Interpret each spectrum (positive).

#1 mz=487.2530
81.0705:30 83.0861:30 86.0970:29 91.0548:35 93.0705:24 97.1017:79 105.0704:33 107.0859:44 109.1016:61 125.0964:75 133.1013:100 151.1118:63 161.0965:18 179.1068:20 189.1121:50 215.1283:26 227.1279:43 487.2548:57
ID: Assigned ions: 189.1121 C9H17O4+, 151.1118 C10H15O+, 133.1013 C10H13+, 125.0964 C8H13O+, 109.1016 C8H13+, 97.1017 C7H13+. Level 4: C24H38O10 | [M+H]+. RT 10.3 min.

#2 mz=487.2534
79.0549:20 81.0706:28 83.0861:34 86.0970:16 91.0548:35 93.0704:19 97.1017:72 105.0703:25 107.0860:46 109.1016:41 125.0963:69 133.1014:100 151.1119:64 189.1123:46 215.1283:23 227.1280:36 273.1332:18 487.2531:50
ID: Peaks explained: 133.1014 C10H13+, 97.1017 C7H13+. Level 4: C24H39O10+. RT 10.3 min.

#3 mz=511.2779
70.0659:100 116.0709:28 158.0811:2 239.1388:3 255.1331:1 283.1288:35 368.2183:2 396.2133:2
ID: No annotation. RT 9.8 min.

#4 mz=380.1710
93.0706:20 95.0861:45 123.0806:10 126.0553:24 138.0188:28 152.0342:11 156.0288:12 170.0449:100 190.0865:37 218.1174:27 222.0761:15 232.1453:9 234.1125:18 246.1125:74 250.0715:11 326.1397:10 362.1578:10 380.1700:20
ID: C19H26NO7+; most likely C19H25NO7 as [M+H]+. No structure assigned. RT 10.2 min.

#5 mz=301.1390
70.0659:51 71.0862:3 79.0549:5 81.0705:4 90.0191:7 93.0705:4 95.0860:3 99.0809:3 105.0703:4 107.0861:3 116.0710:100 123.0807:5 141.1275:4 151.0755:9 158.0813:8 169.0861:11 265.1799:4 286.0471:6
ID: Assigned ions: 169.0861 C9H13O3+, 158.0813 C7H12NO3+, 151.0755 C9H11O2+, 116.0710 C5H10NO2+, 90.0191 C2H4NO3+, 70.0659 C4H8N+. C13H21N2O6+; most likely C13H20N2O6 as [M+H]+. No structure assigned. Class: Carboxylic acids and derivatives. RT 10.1 min.
Ranked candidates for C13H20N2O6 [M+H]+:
- CCC(C)C(NC(=O)C(=O)O)C(=O)N1CCCC1C(=O)O (in silico), p=7%
- CC(C)CC(NC(=O)C(=O)O)C(=O)N1CCCC1C(=O)O (in silico), p=4%
- other, p=89%

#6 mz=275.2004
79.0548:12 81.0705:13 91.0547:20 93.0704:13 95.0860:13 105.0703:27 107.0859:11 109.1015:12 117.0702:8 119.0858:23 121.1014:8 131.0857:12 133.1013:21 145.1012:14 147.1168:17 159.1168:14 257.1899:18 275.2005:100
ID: Assigned ions: 133.1013 C10H13+, 119.0858 C9H11+, 105.0703 C8H9+, 91.0547 C7H7+. The ion is C18H27O2+. Class: Fatty Acyls. RT 10.0 min.

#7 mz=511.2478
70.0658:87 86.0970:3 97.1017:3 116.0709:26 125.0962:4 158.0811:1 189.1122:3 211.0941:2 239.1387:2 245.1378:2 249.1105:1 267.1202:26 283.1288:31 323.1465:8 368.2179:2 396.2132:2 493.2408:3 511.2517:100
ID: Unknown. RT 10.1 min.

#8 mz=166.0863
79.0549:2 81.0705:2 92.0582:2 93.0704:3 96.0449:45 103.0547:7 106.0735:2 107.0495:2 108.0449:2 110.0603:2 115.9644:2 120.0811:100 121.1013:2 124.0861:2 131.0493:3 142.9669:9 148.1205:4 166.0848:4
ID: The ion is C9H12NO2+. RT 9.7 min.

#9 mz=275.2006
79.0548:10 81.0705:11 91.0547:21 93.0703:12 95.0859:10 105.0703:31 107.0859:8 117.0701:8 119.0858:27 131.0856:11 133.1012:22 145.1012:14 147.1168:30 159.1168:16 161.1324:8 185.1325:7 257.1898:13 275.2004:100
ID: The ion is C18H27O2+. Class: Fatty Acyls. RT 10.5 min.

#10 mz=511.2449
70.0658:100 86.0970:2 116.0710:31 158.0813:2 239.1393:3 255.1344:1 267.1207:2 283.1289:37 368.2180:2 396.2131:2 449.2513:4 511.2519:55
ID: Unassigned. RT 10.0 min.

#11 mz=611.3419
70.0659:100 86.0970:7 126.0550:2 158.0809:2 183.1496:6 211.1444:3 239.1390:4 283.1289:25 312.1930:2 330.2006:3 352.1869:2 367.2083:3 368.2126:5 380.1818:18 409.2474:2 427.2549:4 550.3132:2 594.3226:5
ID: Unassigned. RT 10.2 min.

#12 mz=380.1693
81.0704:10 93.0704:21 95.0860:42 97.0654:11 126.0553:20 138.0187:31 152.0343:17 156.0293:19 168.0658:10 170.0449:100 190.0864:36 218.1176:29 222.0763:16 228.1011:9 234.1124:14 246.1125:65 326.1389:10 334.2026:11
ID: Fragments: 246.1125 C14H16NO3+, 170.0449 C7H8NO4+. C19H26NO7+; most likely C19H25NO7 as [M+H]+. No structure assigned. RT 10.5 min.

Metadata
Organism: Streptomyces clavuligerus
Acquired on: Q Exactive
Sample metadata: genotype: wild type; medium: SY; extract: PBS
Dataset: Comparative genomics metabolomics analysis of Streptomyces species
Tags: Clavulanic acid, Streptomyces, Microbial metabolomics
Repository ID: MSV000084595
